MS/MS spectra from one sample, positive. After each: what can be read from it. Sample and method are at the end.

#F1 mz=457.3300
81.070=0.97 [C6H9+] | 95.086=0.70 [C7H11+] | 105.995=0.50 | 121.100=0.65 [C9H13+] | 133.101=0.52 [C10H13+]
147.117=0.56 [C11H15+] | 149.133=0.51 | 159.117=1.00 [C12H15+] | 161.133=0.78 [C12H17+] | 173.132=0.59 [C13H17+]
185.132=0.60 [C14H17+] | 187.148=0.69 [C14H19+] | 191.144=0.51 [C13H19O+] | 383.921=0.52
Annotation: The ion is C29H45O4+. Elutes at 5.0 min.
Candidates for C29H44O4 [M+H]+, with the chance of each: CC(C)=CCCC1=C2C(CC3(C)C2CC(O)C2C4(C)CCC(O)C(C)C4CCC23C)OC1=O, p=11%; C=C1C(O)C(O)CC2(C)C1CCC1(C)C2CC=C2C3CC(C)(C)CCC3(C(=O)O)CCC21C, p=4%; COC(=O)C12CCC(C)(C)CC1C1=CCC3C(C)(CCC(C)=O)C(=O)CCC3(C)C1(C)CC2, p=3%; not listed, p=82%

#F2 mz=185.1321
59.051=0.01 | 84.960=0.05 | 105.070=0.02 [C8H9+ (C6H8 lost)] | 120.965=0.02 | 129.070=0.05 [C10H9+ (C4H8 lost)]
131.085=0.01 | 142.078=0.02 | 143.085=0.40 [C11H11+ (C3H6 lost)] | 157.101=0.14 [C12H13+ (C2H4 lost)] | 170.109=0.07 [C13H14+•]
185.132=1.00 [C14H17+ (precursor)]
Annotation: The ion is C14H17+. Elutes at 5.1 min.

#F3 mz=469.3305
95.085=0.58 [C7H11+] | 109.101=0.43 [C8H13+] | 119.085=0.36 [C9H11+] | 121.101=0.43 [C9H13+] | 135.116=0.35 [C10H15+]
147.117=0.46 [C11H15+] | 161.133=0.40 [C12H17+] | 173.132=0.58 [C13H17+] | 187.148=0.67 [C14H19+] | 189.164=0.33 [C14H21+]
191.179=1.00 [C14H23+] | 203.180=0.84 [C15H23+] | 217.195=0.39 [C16H25+] | 469.336=0.39 [C30H45O4+ (precursor)]
Annotation: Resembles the [M+H-H2O]+ spectrum of 3-O-acetyl-11-hydroxy-beta-boswellic acid (CC(=O)OC1CCC2(C)C(CCC3(C)C2C(O)C=C2C4C(C)C(C)CCC4(C)CCC23C)C1(C)C(=O)O, m/z 497.3625); the precursor differs by -C2H4. That gives C30H45O4+. The formula is firmer than the structure. Elutes at 5.4 min.

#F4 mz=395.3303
81.070=0.10 [C6H9+] | 95.085=0.24 [C7H11+] | 107.085=0.12 [C8H11+] | 109.101=0.12 [C8H13+] | 119.085=0.13 [C9H11+]
121.101=0.13 [C9H13+] | 123.116=0.12 [C9H15+] | 145.101=0.23 [C11H13+] | 159.117=0.12 [C12H15+] | 173.133=0.24 [C13H17+]
213.164=0.12 [C16H21+ (C12H22O lost)] | 253.195=0.27 [C19H25+ (C9H18O lost)] | 377.320=0.36 [C28H41+ (H2O lost)] | 395.332=1.00 [C28H43O+ (precursor)]
Annotation: The ion is C28H43O+. Elutes at 5.4 min.

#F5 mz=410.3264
95.085=0.76 [C7H11+] | 107.086=0.68 [C8H11+] | 119.086=0.66 [C9H11+] | 121.101=0.85 [C9H13+] | 133.101=0.28 [C10H13+]
135.117=0.27 [C10H15+] | 147.117=0.54 [C11H15+] | 149.133=0.51 [C11H17+] | 173.133=0.49 [C13H17+] | 189.164=0.41 [C14H21+]
335.146=0.49 | 338.257=0.28 | 356.267=0.75 | 357.278=1.00 [C24H37O2+ (2 H2O + NH3 lost)]
Annotation: The ion is C24H44NO4+. Elutes at 5.7 min.

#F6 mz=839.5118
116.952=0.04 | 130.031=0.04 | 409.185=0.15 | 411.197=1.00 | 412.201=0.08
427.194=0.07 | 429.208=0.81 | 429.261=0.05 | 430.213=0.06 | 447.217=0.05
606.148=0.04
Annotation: Unassigned. Elutes at 5.8 min.

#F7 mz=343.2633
60.045=0.40 | 81.070=0.23 [C6H9+] | 95.086=0.43 [C7H11+] | 109.101=0.86 [C8H13+] | 121.101=0.65 [C9H13+]
123.117=0.35 [C9H15+] | 133.101=0.22 [C10H13+] | 159.117=0.26 [C12H15+ (C11H20O2 lost)] | 161.133=1.00 [C12H17+ (C11H18O2 lost)] | 173.132=0.23 [C13H17+ (C10H18O2 lost)]
221.154=0.26 [C14H21O2+ (C9H14 lost)] | 264.268=0.27 | 282.278=0.20 | 343.264=0.40 [C23H35O2+ (precursor)]
Annotation: The ion is C23H35O2+. Elutes at 6.3 min.

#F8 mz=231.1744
97.065=0.42 [C6H9O+ (C10H14 lost)] | 107.086=0.24 [C8H11+ (C8H12O lost)] | 119.086=0.14 [C9H11+ (C7H12O lost)] | 131.085=0.39 [C10H11+ (C6H12O lost)] | 143.086=0.24 [C11H11+ (C5H12O lost)]
145.102=0.33 [C11H13+ (C5H10O lost)] | 147.117=0.13 [C11H15+ (C5H8O lost)] | 157.101=0.42 [C12H13+ (C4H10O lost)] | 171.117=0.58 [C13H15+ (C3H8O lost)] | 173.133=0.36 [C13H17+ (C3H6O lost)]
185.133=0.53 [C14H17+ (C2H6O lost)] | 187.149=0.27 [C14H19+ (C2H4O lost)] | 213.165=0.43 [C16H21+ (H2O lost)] | 231.173=1.00 [C16H23O+ (precursor)]
Annotation: The ion is C16H23O+. Elutes at 6.3 min.

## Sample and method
Sample origin: Rattus norvegicus
MS platform: Q Exactive
Run details: extract: 50% MeOH; method: C18 reverse phase, positive mode, Q Exactive; setting: site MI; material: cecum
Dataset: CMI - SEED - Cecum Metabolomics
Tags: rat, cecum, SEED, CMI
